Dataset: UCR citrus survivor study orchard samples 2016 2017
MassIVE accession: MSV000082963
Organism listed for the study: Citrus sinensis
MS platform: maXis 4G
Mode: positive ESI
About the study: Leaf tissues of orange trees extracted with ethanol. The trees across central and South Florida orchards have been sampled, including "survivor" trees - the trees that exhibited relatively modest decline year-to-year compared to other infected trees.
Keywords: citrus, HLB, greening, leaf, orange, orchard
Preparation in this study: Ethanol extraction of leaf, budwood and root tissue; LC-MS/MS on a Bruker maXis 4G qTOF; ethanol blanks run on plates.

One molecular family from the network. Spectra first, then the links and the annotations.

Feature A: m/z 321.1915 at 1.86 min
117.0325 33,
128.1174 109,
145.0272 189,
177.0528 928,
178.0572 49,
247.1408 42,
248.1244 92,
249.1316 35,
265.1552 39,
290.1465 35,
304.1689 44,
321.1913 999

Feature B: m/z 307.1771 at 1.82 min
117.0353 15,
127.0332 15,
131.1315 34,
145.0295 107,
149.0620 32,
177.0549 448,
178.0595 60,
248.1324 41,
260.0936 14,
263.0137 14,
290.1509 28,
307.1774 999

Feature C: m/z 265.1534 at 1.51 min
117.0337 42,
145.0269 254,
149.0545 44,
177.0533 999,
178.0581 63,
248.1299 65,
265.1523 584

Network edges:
A - C: 56.0381 (+C2H4N2)
B - C: 42.0237 (+CH2N2)

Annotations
C: Feruloylputrescine, COc1cc(C=CC(=O)NCCCCN)ccc1O; C14H20N2O3, [M+H]+. No standard was run. Confidence 0.99.
A: Likely formula C16H24N4O3 ([M+H]+, ion C16H25N4O3+). Class: Cinnamic acids and derivatives.
B: C15H22N4O3, [M+H]+: Feruloyl agmatine or an isomer (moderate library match). COc1cc(C=CC(=O)NCCCCN=C(N)N)ccc1O. Belongs to Cinnamic acids and derivatives.
